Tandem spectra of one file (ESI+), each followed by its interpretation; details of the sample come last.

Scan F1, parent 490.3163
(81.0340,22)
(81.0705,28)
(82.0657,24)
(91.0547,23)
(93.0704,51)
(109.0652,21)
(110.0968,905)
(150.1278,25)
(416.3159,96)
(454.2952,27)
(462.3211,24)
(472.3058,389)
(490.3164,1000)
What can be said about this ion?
Composition C28H44NO6+; not identified further. Retention time: 6.9 min.
Peak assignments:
  490.3164 C28H44NO6+ precursor
  472.3058 C28H42NO5+ loss of H2O
  416.3159 C26H42NO3+ loss of C2H2O3
  110.0968 C7H12N+
  93.0704 C7H9+

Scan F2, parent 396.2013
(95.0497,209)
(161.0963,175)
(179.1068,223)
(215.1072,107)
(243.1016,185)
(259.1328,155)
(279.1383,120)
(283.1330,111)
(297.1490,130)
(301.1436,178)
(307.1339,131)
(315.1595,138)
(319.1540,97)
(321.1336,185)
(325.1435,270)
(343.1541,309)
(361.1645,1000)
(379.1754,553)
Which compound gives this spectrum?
C20H30NO7+; most likely C20H26O7 as [M+NH4]+. No structure assigned. Retention time: 6.9 min.
Peak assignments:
  379.1754 C20H27O7+ loss of NH3
  361.1645 C20H25O6+ loss of H2O + NH3
  343.1541 C20H23O5+ loss of 2 H2O + NH3
  325.1435 C20H21O4+ loss of H9NO3
  321.1336 C17H21O6+ loss of C3H9NO
  319.1540 C18H23O5+ loss of C2H7NO2
  315.1595 C19H23O4+ loss of CH7NO3
  307.1339 C20H19O3+ loss of H11NO4
  301.1436 C18H21O4+ loss of C2H9NO3
  297.1490 C19H21O3+ loss of CH9NO4
  283.1330 C18H19O3+ loss of C2H11NO4
  279.1383 C19H19O2+ loss of CH11NO5
  259.1328 C16H19O3+ loss of C4H11NO4
  215.1072 C14H15O2+ loss of C6H15NO5
  179.1068 C11H15O2+
  161.0963 C11H13O+
  95.0497 C6H7O+

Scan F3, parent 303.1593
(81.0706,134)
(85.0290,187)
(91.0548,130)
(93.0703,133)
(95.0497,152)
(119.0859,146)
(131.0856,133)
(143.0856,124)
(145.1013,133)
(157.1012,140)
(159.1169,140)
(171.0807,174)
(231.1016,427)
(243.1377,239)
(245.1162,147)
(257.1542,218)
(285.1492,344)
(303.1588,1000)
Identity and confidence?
Composition C18H23O4+; not identified further. Retention time: 6.9 min.
Peak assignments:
  303.1588 C18H23O4+ precursor
  285.1492 C18H21O3+ loss of H2O
  257.1542 C17H21O2+ loss of CH2O2
  243.1377 C16H19O2+ loss of C2H4O2
  231.1016 C14H15O3+ loss of C4H8O
  171.0807 C12H11O+ loss of C6H12O3
  159.1169 C12H15+ loss of C6H8O4
  157.1012 C12H13+ loss of C6H10O4
  145.1013 C11H13+ loss of C7H10O4
  143.0856 C11H11+ loss of C7H12O4
  131.0856 C10H11+ loss of C8H12O4
  119.0859 C9H11+ loss of C9H12O4
  95.0497 C6H7O+
  93.0703 C7H9+
  91.0548 C7H7+
  85.0290 C4H5O2+
  81.0706 C6H9+

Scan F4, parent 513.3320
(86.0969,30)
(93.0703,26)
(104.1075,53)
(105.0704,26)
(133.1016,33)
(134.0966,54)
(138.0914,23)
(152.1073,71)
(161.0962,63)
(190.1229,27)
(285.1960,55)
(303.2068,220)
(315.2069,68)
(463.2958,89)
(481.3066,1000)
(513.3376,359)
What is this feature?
C30H45N2O5+; most likely C30H44N2O5 as [M+H]+. No structure assigned. Retention time: 7.0 min.
Peak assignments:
  513.3376 C30H45N2O5+ precursor
  481.3066 C29H41N2O4+ loss of CH4O
  463.2958 C29H39N2O3+ loss of CH6O2
  315.2069 C19H27N2O2+ loss of C11H18O3
  303.2068 C18H27N2O2+
  285.1960 C18H25N2O+
  161.0962 C11H13O+
  152.1073 C9H14NO+
  134.0966 C9H12N+
  104.1075 C5H14NO+

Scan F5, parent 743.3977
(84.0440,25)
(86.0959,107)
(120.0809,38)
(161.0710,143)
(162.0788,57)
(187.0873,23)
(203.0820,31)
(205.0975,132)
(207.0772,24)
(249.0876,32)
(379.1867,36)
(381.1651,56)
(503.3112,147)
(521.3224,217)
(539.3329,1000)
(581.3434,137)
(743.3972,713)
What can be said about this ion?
Not annotated. Retention time: 7.0 min.

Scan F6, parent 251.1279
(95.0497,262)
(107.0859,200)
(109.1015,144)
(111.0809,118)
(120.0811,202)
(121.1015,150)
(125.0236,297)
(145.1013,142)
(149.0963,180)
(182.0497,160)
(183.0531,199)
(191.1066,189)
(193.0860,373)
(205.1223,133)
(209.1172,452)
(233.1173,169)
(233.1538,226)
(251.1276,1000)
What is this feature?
Level 4: C14H18O4 | [M+H]+. Retention time: 7.0 min.
Peak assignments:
  251.1276 C14H19O4+ precursor
  233.1173 C14H17O3+ loss of H2O
  209.1172 C12H17O3+ loss of C2H2O
  205.1223 C13H17O2+ loss of CH2O2
  193.0860 C11H13O3+ loss of C3H6O
  191.1066 C12H15O2+ loss of C2H4O2
  149.0963 C10H13O+ loss of C4H6O3
  145.1013 C11H13+ loss of C3H6O4
  125.0236 C6H5O3+ loss of C8H14O
  121.1015 C9H13+ loss of C5H6O4
  111.0809 C7H11O+ loss of C7H8O3
  109.1015 C8H13+ loss of C6H6O4
  107.0859 C8H11+ loss of C6H8O4
  95.0497 C6H7O+ loss of C8H12O3

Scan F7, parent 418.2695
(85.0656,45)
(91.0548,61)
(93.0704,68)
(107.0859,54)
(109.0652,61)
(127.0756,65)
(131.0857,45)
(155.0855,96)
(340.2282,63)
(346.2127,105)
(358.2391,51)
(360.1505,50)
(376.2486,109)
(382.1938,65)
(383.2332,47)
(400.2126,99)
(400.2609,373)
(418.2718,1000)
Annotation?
Ion formula probably C23H36N3O4+. Retention time: 7.0 min.
Peak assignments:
  418.2718 C23H36N3O4+ precursor
  400.2609 C23H34N3O3+ loss of H2O
  383.2332 C23H31N2O3+ loss of H2O + NH3
  376.2486 C22H34NO4+ loss of CH2N2
  358.2391 C22H32NO3+ loss of CH4N2O
  346.2127 C19H28N3O3+ loss of C4H8O
  340.2282 C22H30NO2+ loss of CH6N2O2
  155.0855 C12H11+
  131.0857 C10H11+
  127.0756 C7H11O2+
  109.0652 C7H9O+
  107.0859 C8H11+
  93.0704 C7H9+
  91.0548 C7H7+
  85.0656 C5H9O+

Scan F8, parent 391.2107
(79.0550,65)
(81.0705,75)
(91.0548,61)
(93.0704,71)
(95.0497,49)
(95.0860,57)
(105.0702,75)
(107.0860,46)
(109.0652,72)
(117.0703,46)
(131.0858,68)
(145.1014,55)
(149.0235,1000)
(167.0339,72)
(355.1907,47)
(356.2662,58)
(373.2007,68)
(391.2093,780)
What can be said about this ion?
Not annotated. Retention time: 7.1 min.

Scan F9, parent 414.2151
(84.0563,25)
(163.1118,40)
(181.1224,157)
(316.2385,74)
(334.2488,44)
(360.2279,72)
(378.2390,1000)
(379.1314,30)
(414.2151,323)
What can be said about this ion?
Unassigned. Retention time: 7.2 min.

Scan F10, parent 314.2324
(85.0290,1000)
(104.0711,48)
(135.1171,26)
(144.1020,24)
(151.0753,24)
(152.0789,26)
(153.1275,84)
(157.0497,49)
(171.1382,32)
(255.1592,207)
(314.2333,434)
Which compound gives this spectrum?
Level 3: CAR 10:1 | C17H31NO4 | [M+H]+. The chain is known only by its carbons and double bonds. Retention time: 7.2 min.
Peak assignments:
  314.2333 C17H32NO4+ precursor
  255.1592 C14H23O4+ loss of C3H9N
  157.0497 C7H9O4+ loss of C10H23N
  153.1275 C10H17O+ loss of C7H15NO3
  104.0711 C4H10NO2+
  85.0290 C4H5O2+

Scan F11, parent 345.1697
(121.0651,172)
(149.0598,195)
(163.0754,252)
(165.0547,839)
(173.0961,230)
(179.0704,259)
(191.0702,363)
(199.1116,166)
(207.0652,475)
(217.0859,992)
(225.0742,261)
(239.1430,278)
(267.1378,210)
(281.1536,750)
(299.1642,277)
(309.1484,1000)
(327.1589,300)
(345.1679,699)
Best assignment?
No annotation. Retention time: 7.2 min.

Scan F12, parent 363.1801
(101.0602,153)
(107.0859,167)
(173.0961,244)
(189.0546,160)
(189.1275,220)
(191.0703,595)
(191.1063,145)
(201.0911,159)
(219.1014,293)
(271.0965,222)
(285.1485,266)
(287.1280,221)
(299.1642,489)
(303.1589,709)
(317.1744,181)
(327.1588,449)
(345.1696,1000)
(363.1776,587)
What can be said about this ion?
No annotation. Retention time: 7.2 min.

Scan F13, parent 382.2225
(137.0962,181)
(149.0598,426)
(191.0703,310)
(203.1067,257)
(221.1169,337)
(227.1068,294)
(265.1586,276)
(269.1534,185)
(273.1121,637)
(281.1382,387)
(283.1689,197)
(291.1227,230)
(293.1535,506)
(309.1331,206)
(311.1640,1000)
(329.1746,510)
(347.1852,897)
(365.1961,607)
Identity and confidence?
C20H32NO6+; most likely C20H28O6 as [M+NH4]+. No structure assigned. Retention time: 7.2 min.
Peak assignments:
  365.1961 C20H29O6+ loss of NH3
  347.1852 C20H27O5+ loss of H2O + NH3
  329.1746 C20H25O4+ loss of 2 H2O + NH3
  311.1640 C20H23O3+ loss of H9NO3
  309.1331 C16H21O6+ loss of C4H11N
  293.1535 C20H21O2+ loss of H11NO4
  283.1689 C19H23O2+ loss of CH9NO4
  281.1382 C15H21O5+ loss of C5H11NO
  269.1534 C18H21O2+ loss of C2H11NO4
  265.1586 C19H21O+ loss of CH11NO5
  221.1169 C13H17O3+ loss of C7H15NO3
  203.1067 C13H15O2+ loss of C7H17NO4
  191.0703 C11H11O3+ loss of C9H21NO3
  149.0598 C9H9O2+
  137.0962 C9H13O+

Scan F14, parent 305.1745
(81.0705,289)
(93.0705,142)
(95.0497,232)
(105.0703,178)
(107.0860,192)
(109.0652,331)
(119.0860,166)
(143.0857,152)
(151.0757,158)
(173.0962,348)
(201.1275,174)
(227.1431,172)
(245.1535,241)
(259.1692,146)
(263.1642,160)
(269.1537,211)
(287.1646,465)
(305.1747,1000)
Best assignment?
Level 3: related to the [M+H-2H2O]+ ion of Dihydroartemisinin, CC1CCC2C(C)C(O)OC3OC4(C)CCC1C32OO4, with +C3H4O (+56.0262 Da). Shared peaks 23, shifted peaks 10. That gives C18H25O4+. The link is tentative. Retention time: 7.3 min.
Peak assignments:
  305.1747 C18H25O4+ precursor
  287.1646 C18H23O3+ loss of H2O
  269.1537 C18H21O2+ loss of 2 H2O
  259.1692 C17H23O2+ loss of CH2O2
  245.1535 C16H21O2+ loss of C2H4O2
  227.1431 C16H19O+ loss of C2H6O3
  201.1275 C14H17O+ loss of C4H8O3
  173.0962 C12H13O+ loss of C6H12O3
  151.0757 C9H11O2+ loss of C9H14O2
  143.0857 C11H11+ loss of C7H14O4
  119.0860 C9H11+ loss of C9H14O4
  109.0652 C7H9O+ loss of C11H16O3
  107.0860 C8H11+ loss of C10H14O4
  105.0703 C8H9+
  95.0497 C6H7O+
  93.0705 C7H9+
  81.0705 C6H9+

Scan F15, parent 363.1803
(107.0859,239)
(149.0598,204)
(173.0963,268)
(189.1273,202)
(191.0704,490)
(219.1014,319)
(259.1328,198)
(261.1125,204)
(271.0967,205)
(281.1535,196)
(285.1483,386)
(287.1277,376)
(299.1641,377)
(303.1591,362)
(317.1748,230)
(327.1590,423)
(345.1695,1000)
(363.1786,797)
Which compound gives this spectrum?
Unknown. Retention time: 7.3 min.

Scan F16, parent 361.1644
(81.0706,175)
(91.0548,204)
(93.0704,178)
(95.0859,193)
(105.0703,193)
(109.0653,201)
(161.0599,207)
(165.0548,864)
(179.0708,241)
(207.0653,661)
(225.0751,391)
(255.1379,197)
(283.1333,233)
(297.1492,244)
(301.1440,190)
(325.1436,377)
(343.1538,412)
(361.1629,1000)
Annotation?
Not annotated. Retention time: 7.4 min.

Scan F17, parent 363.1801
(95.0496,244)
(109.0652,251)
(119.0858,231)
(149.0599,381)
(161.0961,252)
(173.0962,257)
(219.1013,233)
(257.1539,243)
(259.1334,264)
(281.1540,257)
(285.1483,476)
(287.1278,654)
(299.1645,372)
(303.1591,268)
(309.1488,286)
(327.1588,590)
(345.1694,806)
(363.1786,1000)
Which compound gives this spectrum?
Not annotated. Retention time: 7.4 min.

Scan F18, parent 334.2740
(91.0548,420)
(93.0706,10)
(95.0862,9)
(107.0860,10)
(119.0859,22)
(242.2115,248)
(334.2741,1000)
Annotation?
C21H36NO2+; most likely C21H36NO2 as [M]+. No structure assigned. Class: Benzene and substituted derivatives. Retention time: 7.5 min.
Peak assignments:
  334.2741 C21H36NO2+ precursor
  242.2115 C14H28NO2+ loss of C7H8
  119.0859 C9H11+
  91.0548 C7H7+
Ranked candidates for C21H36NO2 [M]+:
  C[N+](C)(CCCCCCCCCCCC(=O)O)Cc1ccccc1 (in silico) (0.19)
  benzyl-(2-decoxy-2-oxoethyl)-dimethylazanium, CCCCCCCCCCOC(=O)C[N+](C)(C)Cc1ccccc1 (0.05)
  other (0.76)

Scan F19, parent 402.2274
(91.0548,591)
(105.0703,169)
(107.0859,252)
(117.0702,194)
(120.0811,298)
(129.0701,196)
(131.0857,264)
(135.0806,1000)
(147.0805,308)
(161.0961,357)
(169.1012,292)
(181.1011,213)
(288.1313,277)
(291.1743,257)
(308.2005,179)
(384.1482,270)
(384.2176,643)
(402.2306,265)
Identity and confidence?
Composition C23H32NO5+; not identified further. Retention time: 7.6 min.
Peak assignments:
  402.2306 C23H32NO5+ precursor
  384.2176 C23H30NO4+ loss of H2O
  308.2005 C21H26NO+ loss of C2H6O4
  291.1743 C21H23O+ loss of C2H9NO4
  181.1011 C14H13+
  169.1012 C13H13+
  161.0961 C11H13O+
  147.0805 C10H11O+
  135.0806 C9H11O+
  131.0857 C10H11+
  129.0701 C10H9+
  120.0811 C8H10N+
  117.0702 C9H9+
  107.0859 C8H11+
  105.0703 C8H9+
  91.0548 C7H7+

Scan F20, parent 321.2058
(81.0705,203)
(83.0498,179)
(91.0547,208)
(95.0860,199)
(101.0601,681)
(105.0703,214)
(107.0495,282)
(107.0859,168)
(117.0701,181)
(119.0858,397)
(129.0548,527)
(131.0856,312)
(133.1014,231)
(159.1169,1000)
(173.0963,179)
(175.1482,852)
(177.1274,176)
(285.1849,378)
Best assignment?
Composition C19H29O4+; not identified further. Retention time: 7.6 min.
Peak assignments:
  285.1849 C19H25O2+ loss of 2 H2O
  177.1274 C12H17O+ loss of C7H12O3
  175.1482 C13H19+ loss of C6H10O4
  173.0963 C12H13O+ loss of C7H16O3
  159.1169 C12H15+ loss of C7H14O4
  133.1014 C10H13+ loss of C9H16O4
  131.0856 C10H11+ loss of C9H18O4
  129.0548 C6H9O3+ loss of C13H20O
  119.0858 C9H11+
  117.0701 C9H9+
  107.0859 C8H11+
  107.0495 C7H7O+
  105.0703 C8H9+
  101.0601 C5H9O2+
  95.0860 C7H11+
  91.0547 C7H7+
  83.0498 C5H7O+
  81.0705 C6H9+

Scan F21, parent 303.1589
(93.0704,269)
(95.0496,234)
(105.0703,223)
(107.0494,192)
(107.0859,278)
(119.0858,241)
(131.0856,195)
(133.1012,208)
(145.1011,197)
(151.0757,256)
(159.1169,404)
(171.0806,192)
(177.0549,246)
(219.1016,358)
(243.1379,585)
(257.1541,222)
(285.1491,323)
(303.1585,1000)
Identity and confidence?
Composition C18H23O4+; not identified further. Retention time: 7.6 min.
Peak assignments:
  303.1585 C18H23O4+ precursor
  285.1491 C18H21O3+ loss of H2O
  257.1541 C17H21O2+ loss of CH2O2
  243.1379 C16H19O2+ loss of C2H4O2
  219.1016 C13H15O3+ loss of C5H8O
  177.0549 C10H9O3+ loss of C8H14O
  171.0806 C12H11O+ loss of C6H12O3
  159.1169 C12H15+ loss of C6H8O4
  151.0757 C9H11O2+ loss of C9H12O2
  145.1011 C11H13+ loss of C7H10O4
  133.1012 C10H13+ loss of C8H10O4
  131.0856 C10H11+ loss of C8H12O4
  119.0858 C9H11+ loss of C9H12O4
  107.0859 C8H11+ loss of C10H12O4
  107.0494 C7H7O+ loss of C11H16O3
  105.0703 C8H9+ loss of C10H14O4
  95.0496 C6H7O+
  93.0704 C7H9+

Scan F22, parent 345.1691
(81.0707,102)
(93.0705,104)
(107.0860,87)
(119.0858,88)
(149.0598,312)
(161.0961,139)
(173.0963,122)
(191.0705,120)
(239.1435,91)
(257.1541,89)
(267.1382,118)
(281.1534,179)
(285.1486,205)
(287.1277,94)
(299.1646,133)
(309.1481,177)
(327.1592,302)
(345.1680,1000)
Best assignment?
No confident match or formula. Retention time: 7.7 min.

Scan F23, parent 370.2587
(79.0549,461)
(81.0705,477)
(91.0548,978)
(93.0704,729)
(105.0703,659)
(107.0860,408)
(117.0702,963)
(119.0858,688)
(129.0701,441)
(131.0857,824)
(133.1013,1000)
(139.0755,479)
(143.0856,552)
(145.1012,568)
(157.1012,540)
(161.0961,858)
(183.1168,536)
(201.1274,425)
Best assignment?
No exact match. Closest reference: 7-hydroxy-1,4a-dimethyl-9-oxo-7-propan-2-yl-2,3,4,4b,5,6,10,10a-octahydrophenanthrene-1-carboxylic acid, CC(C)C1(O)C=C2C(=O)CC3C(C)(C(=O)O)CCCC3(C)C2CC1 ([M+NH4]+ 352.2482), shifted by +18.0106 (+H2O). 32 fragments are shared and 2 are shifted. Ion formula C20H36NO5+. The link is tentative. Retention time: 7.7 min.
Peak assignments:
  201.1274 C14H17O+ loss of C6H19NO4
  183.1168 C14H15+ loss of C6H21NO5
  161.0961 C11H13O+
  157.1012 C12H13+
  145.1012 C11H13+
  143.0856 C11H11+
  139.0755 C8H11O2+
  133.1013 C10H13+
  131.0857 C10H11+
  129.0701 C10H9+
  119.0858 C9H11+
  117.0702 C9H9+
  107.0860 C8H11+
  105.0703 C8H9+
  93.0704 C7H9+
  91.0548 C7H7+
  81.0705 C6H9+
  79.0549 C6H7+

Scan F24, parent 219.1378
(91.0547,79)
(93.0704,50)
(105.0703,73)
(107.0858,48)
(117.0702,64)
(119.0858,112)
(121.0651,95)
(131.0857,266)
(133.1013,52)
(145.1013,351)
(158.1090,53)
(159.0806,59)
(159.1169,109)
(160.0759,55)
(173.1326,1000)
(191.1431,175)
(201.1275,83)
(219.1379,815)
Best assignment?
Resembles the [M+H-H2O]+ spectrum of parthenolide (C=C1C(=O)OC2C1CCC(C)=CCCC1(C)OC21, m/z 231.1380); the precursor differs by -C. (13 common, 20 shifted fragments) Ion formula C14H19O2+. The link is tentative. Retention time: 7.8 min.
Peak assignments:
  219.1379 C14H19O2+ precursor
  201.1275 C14H17O+ loss of H2O
  191.1431 C13H19O+ loss of CO
  173.1326 C13H17+ loss of CH2O2
  159.1169 C12H15+ loss of C2H4O2
  159.0806 C11H11O+ loss of C3H8O
  145.1013 C11H13+ loss of C3H6O2
  133.1013 C10H13+ loss of C4H6O2
  131.0857 C10H11+ loss of C4H8O2
  121.0651 C8H9O+ loss of C6H10O
  119.0858 C9H11+ loss of C5H8O2
  117.0702 C9H9+ loss of C5H10O2
  107.0858 C8H11+ loss of C6H8O2
  105.0703 C8H9+ loss of C6H10O2
  93.0704 C7H9+ loss of C7H10O2
  91.0547 C7H7+ loss of C7H12O2

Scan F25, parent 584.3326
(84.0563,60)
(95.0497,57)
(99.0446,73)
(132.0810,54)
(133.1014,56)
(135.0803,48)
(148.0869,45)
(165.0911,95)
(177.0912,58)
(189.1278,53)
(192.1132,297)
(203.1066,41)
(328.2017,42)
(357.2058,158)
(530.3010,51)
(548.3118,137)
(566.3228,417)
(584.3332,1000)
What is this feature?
Composition C32H46N3O7+; not identified further. Retention time: 7.8 min.
Peak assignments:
  584.3332 C32H46N3O7+ precursor
  566.3228 C32H44N3O6+ loss of H2O
  548.3118 C32H42N3O5+ loss of 2 H2O
  530.3010 C32H40N3O4+ loss of 3 H2O
  357.2058 C22H29O4+
  328.2017 C19H26N3O2+
  203.1066 C13H15O2+
  192.1132 C10H14N3O+
  189.1278 C13H17O+
  177.0912 C11H13O2+
  165.0911 C10H13O2+
  148.0869 C8H10N3+
  135.0803 C9H11O+
  133.1014 C10H13+
  132.0810 C9H10N+
  99.0446 C5H7O2+
  95.0497 C6H7O+
  84.0563 C3H6N3+
Ranked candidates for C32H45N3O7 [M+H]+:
  CCNC(CCC1=CCNC(N)=C1)COc1cc(C2CC(O)CC(CCc3ccc(O)c(OC)c3)O2)cc(OC)c1O (0.10)
  other (0.90)

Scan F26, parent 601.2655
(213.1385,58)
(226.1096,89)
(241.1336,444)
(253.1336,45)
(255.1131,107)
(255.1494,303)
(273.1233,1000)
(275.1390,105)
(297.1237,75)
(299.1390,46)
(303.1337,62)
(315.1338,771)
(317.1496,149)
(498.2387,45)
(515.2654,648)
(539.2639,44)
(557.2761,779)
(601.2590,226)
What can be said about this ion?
C33H37N4O7+; most likely C33H36N4O7 as [M+H]+. No structure assigned. Class: Tetrapyrroles and derivatives. Retention time: 8.1 min.
Peak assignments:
  557.2761 C32H37N4O5+ loss of CO2
  515.2654 C30H35N4O4+ loss of C3H2O3
  498.2387 C30H32N3O4+ loss of C3H5NO3
  317.1496 C17H21N2O4+
  315.1338 C17H19N2O4+
  303.1337 C16H19N2O4+
  299.1390 C17H19N2O3+
  297.1237 C17H17N2O3+
  275.1390 C15H19N2O3+
  273.1233 C15H17N2O3+
  255.1494 C16H19N2O+
  255.1131 C15H15N2O2+
  253.1336 C16H17N2O+
  241.1336 C15H17N2O+
  213.1385 C14H17N2+

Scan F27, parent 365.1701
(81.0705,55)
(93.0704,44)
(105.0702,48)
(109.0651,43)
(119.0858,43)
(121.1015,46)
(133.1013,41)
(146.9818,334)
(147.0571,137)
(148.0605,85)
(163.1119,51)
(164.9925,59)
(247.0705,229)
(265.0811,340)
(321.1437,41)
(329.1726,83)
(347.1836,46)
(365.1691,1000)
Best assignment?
C14H31NaO7P+; most likely C14H31O7P as [M+Na]+. No structure assigned. Class: Organic phosphoric acids and derivatives. Retention time: 8.1 min.
Peak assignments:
  365.1691 C14H31NaO7P+ precursor
  329.1726 C13H30O7P+ loss of CHNa
  321.1437 C12H27NaO6P+ loss of C2H4O
  265.0811 C8H19NaO6P+ loss of C6H12O
  247.0705 C8H17NaO5P+ loss of C6H14O2
  164.9925 C2H7NaO5P+
  163.1119 C11H15O+
  146.9818 C2H5NaO4P+
  133.1013 C10H13+
  121.1015 C9H13+
  119.0858 C9H11+
  109.0651 C7H9O+
  105.0702 C8H9+
  93.0704 C7H9+
  81.0705 C6H9+
Ranked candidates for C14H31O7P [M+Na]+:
  bis(2-butoxyethyl) 2-hydroxyethyl phosphate, CCCCOCCOP(=O)(OCCO)OCCOCCCC (0.47)
  other (0.53)

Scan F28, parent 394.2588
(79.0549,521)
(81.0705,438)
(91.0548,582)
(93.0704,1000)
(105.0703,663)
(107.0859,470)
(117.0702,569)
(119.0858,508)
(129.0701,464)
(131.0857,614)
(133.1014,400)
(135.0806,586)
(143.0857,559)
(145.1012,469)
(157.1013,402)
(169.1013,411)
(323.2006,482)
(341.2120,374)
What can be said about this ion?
Level 3: related to the [M+NH4]+ ion of Iloprost, CC#CCC(C)C(O)C=CC1C(O)CC2CC(=CCCCC(=O)O)CC21, with +O (+15.9949 Da). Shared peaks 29, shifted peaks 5. Formula C22H32O5, [M+NH4]+. The link is tentative. Retention time: 8.1 min.
Peak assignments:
  341.2120 C22H29O3+ loss of 2 H2O + NH3
  323.2006 C22H27O2+ loss of H9NO3
  169.1013 C13H13+
  157.1013 C12H13+
  145.1012 C11H13+
  143.0857 C11H11+
  135.0806 C9H11O+
  133.1014 C10H13+
  131.0857 C10H11+
  129.0701 C10H9+
  119.0858 C9H11+
  117.0702 C9H9+
  107.0859 C8H11+
  105.0703 C8H9+
  93.0704 C7H9+
  91.0548 C7H7+
  81.0705 C6H9+
  79.0549 C6H7+

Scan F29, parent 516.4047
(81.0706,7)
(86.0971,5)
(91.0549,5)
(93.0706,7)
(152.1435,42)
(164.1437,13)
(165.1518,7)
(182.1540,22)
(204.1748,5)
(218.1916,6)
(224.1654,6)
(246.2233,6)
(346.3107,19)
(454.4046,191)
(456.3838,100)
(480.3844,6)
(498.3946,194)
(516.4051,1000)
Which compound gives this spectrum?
Composition C32H54NO4+; not identified further. Retention time: 8.1 min.
Peak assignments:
  516.4051 C32H54NO4+ precursor
  498.3946 C32H52NO3+ loss of H2O
  456.3838 C30H50NO2+ loss of C2H4O2
  454.4046 C31H52NO+ loss of CH2O3
  346.3107 C23H40NO+ loss of C9H14O3
  182.1540 C11H20NO+
  164.1437 C11H18N+
  152.1435 C10H18N+

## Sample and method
Study organism: Lingulodinium
Mass spectrometer: Q Exactive
Run details: material: seawater dissolved organic matter (PPL extracted); method: positive mode; setting: coastal pier, red tide bloom
Project: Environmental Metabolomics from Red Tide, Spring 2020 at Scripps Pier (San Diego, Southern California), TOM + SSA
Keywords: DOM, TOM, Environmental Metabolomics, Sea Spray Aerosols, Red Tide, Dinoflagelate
